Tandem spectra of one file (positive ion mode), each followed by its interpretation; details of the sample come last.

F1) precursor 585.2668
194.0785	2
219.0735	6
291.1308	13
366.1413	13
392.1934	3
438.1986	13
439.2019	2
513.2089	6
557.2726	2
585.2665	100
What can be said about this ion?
Likely formula C31H38N4O6 ([M+Na]+, ion C31H38N4NaO6+). Estimated probability 0.98. RT 5.8 min.
Peak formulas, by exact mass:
585.2665 precursor
557.2726 C30H38N4NaO5+
513.2089 C27H30N4NaO5+
438.1986 C22H29N3NaO5+
392.1934 C21H27N3NaO3+
366.1413 C18H21N3NaO4+
291.1308 C13H20N2NaO4+
219.0735 C9H12N2NaO3+
194.0785 C8H13NNaO3+

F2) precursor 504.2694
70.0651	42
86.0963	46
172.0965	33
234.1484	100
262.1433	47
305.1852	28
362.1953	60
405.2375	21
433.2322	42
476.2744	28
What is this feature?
Likely formula C26H37N3O7 ([M+H]+, ion C26H38N3O7+). Estimated probability 0.99. RT 5.9 min.
Peak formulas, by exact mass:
476.2744 C25H38N3O6+
433.2322 C23H33N2O6+
405.2375 C22H33N2O5+
362.1953 C20H28NO5+
305.1852 C17H25N2O3+
262.1433 C15H20NO3+
234.1484 C14H20NO2+
172.0965 C8H14NO3+
86.0963 C5H12N+
70.0651 C4H8N+

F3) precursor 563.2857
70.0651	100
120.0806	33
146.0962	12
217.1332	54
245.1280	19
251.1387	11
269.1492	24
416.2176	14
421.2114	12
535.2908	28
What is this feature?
Likely formula C31H38N4O6 ([M+H]+, ion C31H39N4O6+). Estimated probability 1.00. RT 5.9 min.
Peak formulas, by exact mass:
535.2908 C30H39N4O5+
421.2114 C25H29N2O4+
416.2176 C22H30N3O5+
269.1492 C13H21N2O4+
251.1387 C13H19N2O3+
245.1280 C14H17N2O2+
217.1332 C13H17N2O+
146.0962 C10H12N+
120.0806 C8H10N+
70.0651 C4H8N+
Ranked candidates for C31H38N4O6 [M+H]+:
CC1NC(=O)C(C(C)C)OC(=O)C(Cc2ccccc2)NC(=O)C(Cc2ccccc2)NC(=O)C2CCCN2C1=O (in silico), p=21%
COC(=O)CCCCC1NC(=O)C2CCCN2C(=O)C(Cc2ccccc2)NC(=O)C(Cc2ccccc2)NC1=O, p=3%
something else, p=76%

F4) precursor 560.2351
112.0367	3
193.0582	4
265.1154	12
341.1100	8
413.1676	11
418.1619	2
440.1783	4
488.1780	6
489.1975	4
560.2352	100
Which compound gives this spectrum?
Likely formula C29H35N3O7 ([M+Na]+, ion C29H35N3NaO7+). Estimated probability 0.98. RT 5.9 min.
Peak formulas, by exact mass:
560.2352 precursor
489.1975 C26H30N2NaO6+
488.1780 C25H27N3NaO6+
440.1783 C21H27N3NaO6+
418.1619 C23H25NNaO5+
413.1676 C20H26N2NaO6+
341.1100 C16H18N2NaO5+
265.1154 C11H18N2NaO4+
193.0582 C7H10N2NaO3+
112.0367 C3H7NNaO2+

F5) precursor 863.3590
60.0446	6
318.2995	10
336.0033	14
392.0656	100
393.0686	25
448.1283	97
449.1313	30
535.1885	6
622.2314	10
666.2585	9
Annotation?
No confident match or formula. RT 5.9 min.

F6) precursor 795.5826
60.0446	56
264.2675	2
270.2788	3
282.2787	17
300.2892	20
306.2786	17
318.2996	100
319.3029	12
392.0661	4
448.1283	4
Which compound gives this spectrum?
Not annotated. RT 6.0 min.

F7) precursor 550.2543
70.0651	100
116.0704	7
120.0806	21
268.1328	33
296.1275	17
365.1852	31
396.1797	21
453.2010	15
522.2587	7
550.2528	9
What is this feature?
Likely formula C30H35N3O7 ([M+H]+, ion C30H36N3O7+). Estimated probability 0.99. RT 6.0 min.
Peak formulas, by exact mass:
550.2528 precursor
522.2587 C29H36N3O6+
453.2010 C25H29N2O6+
396.1797 C23H26NO5+
365.1852 C22H25N2O3+
296.1275 C18H18NO3+
268.1328 C17H18NO2+
120.0806 C8H10N+
116.0704 C5H10NO2+
70.0651 C4H8N+
Ranked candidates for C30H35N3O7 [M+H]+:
CC(C)C1OC(=O)C(Cc2ccccc2)NC(=O)C(Cc2ccccc2)OC(=O)C2CCCN2C(=O)CNC1=O (in silico), p=16%
something else, p=84%

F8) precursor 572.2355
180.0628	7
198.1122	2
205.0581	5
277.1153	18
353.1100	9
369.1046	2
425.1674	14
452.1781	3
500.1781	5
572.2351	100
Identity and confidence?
Likely formula C30H35N3O7 ([M+Na]+, ion C30H35N3NaO7+). Class: Peptidomimetics. This ion alone may not settle the call. Estimated probability 0.93. RT 6.0 min.
Peak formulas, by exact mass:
572.2351 precursor
500.1781 C26H27N3NaO6+
452.1781 C22H27N3NaO6+
425.1674 C21H26N2NaO6+
369.1046 C17H18N2NaO6+
353.1100 C17H18N2NaO5+
277.1153 C12H18N2NaO4+
205.0581 C8H10N2NaO3+
198.1122 C10H16NO3+
180.0628 C7H11NNaO3+

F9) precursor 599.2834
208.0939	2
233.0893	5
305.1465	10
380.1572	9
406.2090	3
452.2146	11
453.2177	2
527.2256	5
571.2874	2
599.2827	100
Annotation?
Likely formula C32H40N4O6 ([M+Na]+, ion C32H40N4NaO6+). This ion alone may not settle the call. Estimated probability 0.93. RT 6.0 min.
Peak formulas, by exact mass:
599.2827 precursor
571.2874 C31H40N4NaO5+
527.2256 C28H32N4NaO5+
452.2146 C23H31N3NaO5+
406.2090 C22H29N3NaO3+
380.1572 C19H23N3NaO4+
305.1465 C14H22N2NaO4+
233.0893 C10H14N2NaO3+
208.0939 C9H15NNaO3+

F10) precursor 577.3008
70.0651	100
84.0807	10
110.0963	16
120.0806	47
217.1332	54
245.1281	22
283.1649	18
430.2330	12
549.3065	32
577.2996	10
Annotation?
Likely formula C32H40N4O6 ([M+H]+, ion C32H41N4O6+). Estimated probability 0.99. RT 6.0 min.
Peak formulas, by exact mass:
577.2996 precursor
549.3065 C31H41N4O5+
430.2330 C23H32N3O5+
283.1649 C14H23N2O4+
245.1281 C14H17N2O2+
217.1332 C13H17N2O+
120.0806 C8H10N+
110.0963 C7H12N+
84.0807 C5H10N+
70.0651 C4H8N+

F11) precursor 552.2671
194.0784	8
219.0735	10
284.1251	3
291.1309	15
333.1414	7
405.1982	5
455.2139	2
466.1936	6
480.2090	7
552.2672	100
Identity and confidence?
Likely formula C28H39N3O7 ([M+Na]+, ion C28H39N3NaO7+). Estimated probability 0.99. RT 6.1 min.
Peak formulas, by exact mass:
552.2672 precursor
480.2090 C24H31N3NaO6+
466.1936 C23H29N3NaO6+
455.2139 C23H32N2NaO6+
405.1982 C19H30N2NaO6+
333.1414 C15H22N2NaO5+
291.1309 C13H20N2NaO4+
284.1251 C15H19NNaO3+
219.0735 C9H12N2NaO3+
194.0784 C8H13NNaO3+

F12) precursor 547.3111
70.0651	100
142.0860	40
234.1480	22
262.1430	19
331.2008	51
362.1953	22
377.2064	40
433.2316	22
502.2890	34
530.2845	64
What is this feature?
Likely formula C28H39N3O7 ([M+NH4]+, ion C28H43N4O7+). Estimated probability 1.00. RT 6.1 min.
Peak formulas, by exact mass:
530.2845 C28H40N3O7+
502.2890 C27H40N3O6+
433.2316 C23H33N2O6+
377.2064 C20H29N2O5+
362.1953 C20H28NO5+
331.2008 C19H27N2O3+
262.1430 C15H20NO3+
234.1480 C14H20NO2+
142.0860 C7H12NO2+
70.0651 C4H8N+

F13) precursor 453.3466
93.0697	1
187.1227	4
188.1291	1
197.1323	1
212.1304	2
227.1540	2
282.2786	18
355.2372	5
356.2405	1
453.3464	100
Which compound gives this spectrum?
Tentative composition C29H45N2O2+. Estimated probability 0.51. RT 6.1 min.
Peak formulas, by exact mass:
453.3464 precursor
355.2372 C22H31N2O2+
282.2786 C18H36NO+
227.1540 C15H19N2+
212.1304 C14H16N2+•
197.1323 C15H17+
187.1227 C12H15N2+

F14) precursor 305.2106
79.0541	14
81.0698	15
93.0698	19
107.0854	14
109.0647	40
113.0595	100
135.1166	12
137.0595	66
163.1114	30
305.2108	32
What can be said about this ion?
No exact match. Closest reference: Nandrolone, CC12CCC3C4CCC(=O)C=C4CCC3C1CCC2O ([M+H]+ 275.2006), shifted by +30.0106 (+CH2O). (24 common, 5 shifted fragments) Formula C19H28O3, [M+H]+. The scaffold is a hypothesis. RT 6.2 min.
Peak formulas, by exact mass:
305.2108 precursor
163.1114 C11H15O+
137.0595 C8H9O2+
135.1166 C10H15+
113.0595 C6H9O2+
109.0647 C7H9O+
107.0854 C8H11+
93.0698 C7H9+
81.0698 C6H9+
79.0541 C6H7+

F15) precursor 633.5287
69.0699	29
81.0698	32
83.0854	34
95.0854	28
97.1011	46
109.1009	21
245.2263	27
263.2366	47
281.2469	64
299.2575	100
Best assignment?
Composition C36H73O8+; not identified further. Estimated probability 0.99. RT 6.2 min.
Peak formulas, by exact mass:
299.2575 C18H35O3+
281.2469 C18H33O2+
263.2366 C18H31O+
245.2263 C18H29+
109.1009 C8H13+
97.1011 C7H13+
95.0854 C7H11+
83.0854 C6H11+
81.0698 C6H9+
69.0699 C5H9+

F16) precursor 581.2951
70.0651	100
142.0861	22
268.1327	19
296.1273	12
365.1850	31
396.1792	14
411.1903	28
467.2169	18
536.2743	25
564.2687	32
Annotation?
Likely formula C31H37N3O7 ([M+NH4]+, ion C31H41N4O7+). Class: Peptidomimetics. Estimated probability 1.00. RT 6.2 min.
Peak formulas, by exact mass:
564.2687 C31H38N3O7+
536.2743 C30H38N3O6+
467.2169 C26H31N2O6+
411.1903 C23H27N2O5+
396.1792 C23H26NO5+
365.1850 C22H25N2O3+
296.1273 C18H18NO3+
268.1327 C17H18NO2+
142.0861 C7H12NO2+
70.0651 C4H8N+
Ranked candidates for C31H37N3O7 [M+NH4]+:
CC1NC(=O)C(C(C)C)OC(=O)C(Cc2ccccc2)NC(=O)C(Cc2ccccc2)OC(=O)C2CCCN2C1=O (in silico), p=18%
something else, p=82%

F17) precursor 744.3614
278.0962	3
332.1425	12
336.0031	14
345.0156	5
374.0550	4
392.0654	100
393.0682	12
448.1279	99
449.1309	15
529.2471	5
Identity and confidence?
Unassigned. RT 6.3 min.

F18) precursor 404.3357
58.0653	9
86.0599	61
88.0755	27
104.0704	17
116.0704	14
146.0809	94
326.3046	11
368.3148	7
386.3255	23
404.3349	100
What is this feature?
Composition C22H46NO5+; not identified further. Estimated probability 0.98. RT 6.3 min.
Peak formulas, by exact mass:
404.3349 precursor
386.3255 C22H44NO4+
368.3148 C22H42NO3+
326.3046 C20H40NO2+
146.0809 C6H12NO3+
116.0704 C5H10NO2+
104.0704 C4H10NO2+
88.0755 C4H10NO+
86.0599 C4H8NO+
58.0653 C3H8N+

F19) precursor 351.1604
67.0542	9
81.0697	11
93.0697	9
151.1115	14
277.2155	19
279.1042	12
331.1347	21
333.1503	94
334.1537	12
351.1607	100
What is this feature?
Best formula C20H19FN4O as [M+H]+; not identified further. RT 6.4 min.
Peak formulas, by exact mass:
351.1607 precursor
333.1503 C20H18FN4+
279.1042 C16H12FN4+
151.1115 C10H15O+
93.0697 C7H9+
81.0697 C6H9+
67.0542 C5H7+

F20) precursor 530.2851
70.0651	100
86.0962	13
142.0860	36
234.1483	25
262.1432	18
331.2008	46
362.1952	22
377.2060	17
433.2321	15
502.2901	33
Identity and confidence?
Likely formula C28H39N3O7 ([M+H]+, ion C28H40N3O7+). Estimated probability 1.00. RT 6.4 min.
Peak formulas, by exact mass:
502.2901 C27H40N3O6+
433.2321 C23H33N2O6+
377.2060 C20H29N2O5+
362.1952 C20H28NO5+
331.2008 C19H27N2O3+
262.1432 C15H20NO3+
234.1483 C14H20NO2+
142.0860 C7H12NO2+
86.0962 C5H12N+
70.0651 C4H8N+

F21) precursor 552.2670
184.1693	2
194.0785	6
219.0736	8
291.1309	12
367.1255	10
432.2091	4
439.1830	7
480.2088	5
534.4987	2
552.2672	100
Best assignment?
Likely formula C28H39N3O7 ([M+Na]+, ion C28H39N3NaO7+). Estimated probability 0.98. RT 6.4 min.
Peak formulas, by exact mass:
552.2672 precursor
480.2088 C24H31N3NaO6+
439.1830 C22H28N2NaO6+
432.2091 C20H31N3NaO6+
367.1255 C18H20N2NaO5+
291.1309 C13H20N2NaO4+
219.0736 C9H12N2NaO3+
194.0785 C8H13NNaO3+
184.1693 C11H22NO+

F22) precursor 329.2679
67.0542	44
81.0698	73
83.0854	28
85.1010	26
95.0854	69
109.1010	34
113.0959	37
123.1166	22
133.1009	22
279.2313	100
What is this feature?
Level 3: related to FA 18:1;O2, with +CH2 (+14.0157 Da). 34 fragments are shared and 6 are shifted. So [M+H]+ of C19H36O4. Probably one more CH2 (methylated form or homolog); the site is not known. The formula is firmer than the structure. RT 6.5 min.
Peak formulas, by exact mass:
279.2313 C18H31O2+
133.1009 C10H13+
123.1166 C9H15+
113.0959 C7H13O+
109.1010 C8H13+
95.0854 C7H11+
85.1010 C6H13+
83.0854 C6H11+
81.0698 C6H9+
67.0542 C5H7+

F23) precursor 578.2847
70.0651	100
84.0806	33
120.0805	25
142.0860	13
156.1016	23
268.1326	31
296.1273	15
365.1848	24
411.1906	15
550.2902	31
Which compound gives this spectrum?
Likely formula C32H39N3O7 ([M+H]+, ion C32H40N3O7+). Estimated probability 1.00. RT 6.5 min.
Peak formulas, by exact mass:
550.2902 C31H40N3O6+
411.1906 C23H27N2O5+
365.1848 C22H25N2O3+
296.1273 C18H18NO3+
268.1326 C17H18NO2+
156.1016 C8H14NO2+
142.0860 C7H12NO2+
120.0805 C8H10N+
84.0806 C5H10N+
70.0651 C4H8N+

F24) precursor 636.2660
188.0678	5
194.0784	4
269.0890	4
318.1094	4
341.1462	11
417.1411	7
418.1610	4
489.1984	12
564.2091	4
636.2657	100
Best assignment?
Likely formula C35H39N3O7 ([M+Na]+, ion C35H39N3NaO7+). Class: Peptidomimetics. This ion alone may not settle the call. Estimated probability 0.93. RT 6.6 min.
Peak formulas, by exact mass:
636.2657 precursor
564.2091 C31H31N3NaO6+
489.1984 C26H30N2NaO6+
417.1411 C22H22N2NaO5+
341.1462 C17H22N2NaO4+
318.1094 C18H17NNaO3+
269.0890 C13H14N2NaO3+
194.0784 C8H13NNaO3+
188.0678 C9H11NNaO2+

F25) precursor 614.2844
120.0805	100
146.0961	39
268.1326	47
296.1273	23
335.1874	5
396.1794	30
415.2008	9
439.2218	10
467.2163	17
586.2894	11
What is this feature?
Likely formula C35H39N3O7 ([M+H]+, ion C35H40N3O7+). Estimated probability 1.00. RT 6.7 min.
Peak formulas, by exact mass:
586.2894 C34H40N3O6+
467.2163 C26H31N2O6+
439.2218 C25H31N2O5+
415.2008 C26H27N2O3+
396.1794 C23H26NO5+
296.1273 C18H18NO3+
268.1326 C17H18NO2+
146.0961 C10H12N+
120.0805 C8H10N+
Ranked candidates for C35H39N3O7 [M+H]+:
CC1NC(=O)C(C(C)C)OC(=O)C(Cc2ccccc2)NC(=O)C(Cc2ccccc2)OC(=O)C(Cc2ccccc2)NC1=O (in silico), p=13%
something else, p=87%

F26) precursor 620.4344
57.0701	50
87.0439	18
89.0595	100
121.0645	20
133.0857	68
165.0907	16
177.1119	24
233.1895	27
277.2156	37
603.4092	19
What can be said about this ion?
Composition C32H62NO10+; not identified further. Estimated probability 1.00. RT 6.7 min.
Peak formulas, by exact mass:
603.4092 C32H59O10+
277.2156 C18H29O2+
233.1895 C16H25O+
177.1119 C8H17O4+
165.0907 C10H13O2+
133.0857 C6H13O3+
121.0645 C8H9O+
89.0595 C4H9O2+
87.0439 C4H7O2+
57.0701 C4H9+

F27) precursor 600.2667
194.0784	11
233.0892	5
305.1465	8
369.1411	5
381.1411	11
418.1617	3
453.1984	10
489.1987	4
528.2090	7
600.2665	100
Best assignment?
Likely formula C32H39N3O7 ([M+Na]+, ion C32H39N3NaO7+). Estimated probability 0.97. RT 6.7 min.
Peak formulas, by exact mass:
600.2665 precursor
528.2090 C28H31N3NaO6+
489.1987 C26H30N2NaO6+
453.1984 C23H30N2NaO6+
418.1617 C23H25NNaO5+
381.1411 C19H22N2NaO5+
369.1411 C18H22N2NaO5+
305.1465 C14H22N2NaO4+
233.0892 C10H14N2NaO3+
194.0784 C8H13NNaO3+

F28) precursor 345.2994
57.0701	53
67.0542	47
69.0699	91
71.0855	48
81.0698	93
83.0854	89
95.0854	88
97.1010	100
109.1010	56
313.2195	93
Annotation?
Likely formula C20H40O4 ([M+H]+, ion C20H41O4+). Estimated probability 0.96. RT 6.8 min.
Peak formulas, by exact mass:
109.1010 C8H13+
97.1010 C7H13+
95.0854 C7H11+
83.0854 C6H11+
81.0698 C6H9+
71.0855 C5H11+
69.0699 C5H9+
67.0542 C5H7+
57.0701 C4H9+

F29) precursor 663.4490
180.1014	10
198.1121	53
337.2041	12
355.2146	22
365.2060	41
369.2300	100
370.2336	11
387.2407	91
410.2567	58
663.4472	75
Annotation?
Unknown. RT 6.9 min.

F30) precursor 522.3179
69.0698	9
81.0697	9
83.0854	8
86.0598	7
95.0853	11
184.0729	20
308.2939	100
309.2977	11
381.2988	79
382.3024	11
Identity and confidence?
Composition C25H49NO8P+; not identified further. Estimated probability 0.99. RT 6.9 min.
Peak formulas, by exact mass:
381.2988 C23H41O4+
308.2939 C20H38NO+
184.0729 C5H15NO4P+
95.0853 C7H11+
86.0598 C4H8NO+
83.0854 C6H11+
81.0697 C6H9+
69.0698 C5H9+

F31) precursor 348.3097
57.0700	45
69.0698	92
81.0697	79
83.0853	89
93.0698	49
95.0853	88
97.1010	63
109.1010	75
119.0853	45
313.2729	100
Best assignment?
Likely formula C19H38O4 ([M+NH4]+, ion C19H42NO4+). Estimated probability 0.96. RT 6.9 min.
Peak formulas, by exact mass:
313.2729 C19H37O3+
119.0853 C9H11+
109.1010 C8H13+
97.1010 C7H13+
95.0853 C7H11+
93.0698 C7H9+
83.0853 C6H11+
81.0697 C6H9+
69.0698 C5H9+
57.0700 C4H9+
Ranked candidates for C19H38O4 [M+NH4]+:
9-hydroxy-10-methoxyoctadecanoic acid, CCCCCCCCC(OC)C(O)CCCCCCCC(=O)O, p=23%
methyl 9,18-dihydroxyoctadecanoate, COC(=O)CCCCCCCC(O)CCCCCCCCCO, p=8%
10-hydroxy-9-methoxyoctadecanoic acid, CCCCCCCCC(O)C(CCCCCCCC(=O)O)OC, p=7%
methyl 10,18-dihydroxyoctadecanoate, COC(=O)CCCCCCCCC(O)CCCCCCCCO, p=4%
something else, p=58%

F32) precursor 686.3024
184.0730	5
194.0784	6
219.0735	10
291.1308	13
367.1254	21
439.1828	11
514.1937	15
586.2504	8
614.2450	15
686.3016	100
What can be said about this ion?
No confident match or formula. RT 7.2 min.

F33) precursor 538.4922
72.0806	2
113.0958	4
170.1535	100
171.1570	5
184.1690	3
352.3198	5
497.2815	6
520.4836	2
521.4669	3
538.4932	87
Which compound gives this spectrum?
Likely formula C32H63N3O3 ([M+H]+, ion C32H64N3O3+). Estimated probability 0.83. RT 7.2 min.
Peak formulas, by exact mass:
538.4932 precursor
352.3198 C22H42NO2+
170.1535 C10H20NO+
113.0958 C7H13O+

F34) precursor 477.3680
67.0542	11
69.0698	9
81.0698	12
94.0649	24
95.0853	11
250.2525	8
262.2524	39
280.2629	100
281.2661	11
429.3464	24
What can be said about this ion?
Tentative composition C28H49N2O4+. Estimated probability 0.77. RT 7.3 min.
Peak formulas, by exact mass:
429.3464 C27H45N2O2+
280.2629 C18H34NO+
262.2524 C18H32N+
250.2525 C17H32N+
95.0853 C7H11+
94.0649 C6H8N+
81.0698 C6H9+
69.0698 C5H9+
67.0542 C5H7+

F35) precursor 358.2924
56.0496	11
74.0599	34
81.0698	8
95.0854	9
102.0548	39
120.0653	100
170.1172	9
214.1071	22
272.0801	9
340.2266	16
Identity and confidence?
Composition C18H41NNaO4+; not identified further. This ion alone may not settle the call. Estimated probability 0.91. RT 7.4 min.
Peak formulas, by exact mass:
120.0653 C4H10NO3+
102.0548 C4H8NO2+
95.0854 C7H11+
81.0698 C6H9+
74.0599 C3H8NO+
56.0496 C3H6N+

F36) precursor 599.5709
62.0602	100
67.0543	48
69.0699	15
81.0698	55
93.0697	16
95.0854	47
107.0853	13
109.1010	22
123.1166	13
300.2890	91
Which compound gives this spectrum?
Composition C36H75N2O4+; not identified further. Estimated probability 1.00. RT 7.5 min.
Peak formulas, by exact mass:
300.2890 C18H38NO2+
123.1166 C9H15+
109.1010 C8H13+
107.0853 C8H11+
95.0854 C7H11+
93.0697 C7H9+
81.0698 C6H9+
69.0699 C5H9+
67.0543 C5H7+
62.0602 C2H8NO+

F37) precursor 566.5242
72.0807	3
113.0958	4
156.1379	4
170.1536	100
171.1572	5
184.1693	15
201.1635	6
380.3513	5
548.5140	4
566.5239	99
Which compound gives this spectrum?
Likely formula C34H67N3O3 ([M+H]+, ion C34H68N3O3+). Class: Fatty Acyls. Estimated probability 0.86. RT 7.9 min.
Peak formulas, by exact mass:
566.5239 precursor
380.3513 C24H46NO2+
201.1635 C15H21+
184.1693 C11H22NO+
170.1536 C10H20NO+
156.1379 C9H18NO+
113.0958 C7H13O+

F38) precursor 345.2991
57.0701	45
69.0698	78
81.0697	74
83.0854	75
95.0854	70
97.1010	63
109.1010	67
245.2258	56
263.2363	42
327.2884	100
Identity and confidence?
Likely formula C20H40O4 ([M+H]+, ion C20H41O4+). Estimated probability 0.99. RT 7.9 min.
Peak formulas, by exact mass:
327.2884 C20H39O3+
263.2363 C18H31O+
245.2258 C18H29+
109.1010 C8H13+
97.1010 C7H13+
95.0854 C7H11+
83.0854 C6H11+
81.0697 C6H9+
69.0698 C5H9+
57.0701 C4H9+

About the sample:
Source: Alternaria
Instrument: Q Exactive
Preparation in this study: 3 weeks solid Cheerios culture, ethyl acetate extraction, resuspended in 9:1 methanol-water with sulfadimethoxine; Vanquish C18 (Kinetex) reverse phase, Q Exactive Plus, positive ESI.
Material: fungal culture extract
Extract: ethyl acetate
Method: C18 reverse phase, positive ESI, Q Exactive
Time: 3 weeks
Title: Chemical and Genetic Fungal Diversity
Accession: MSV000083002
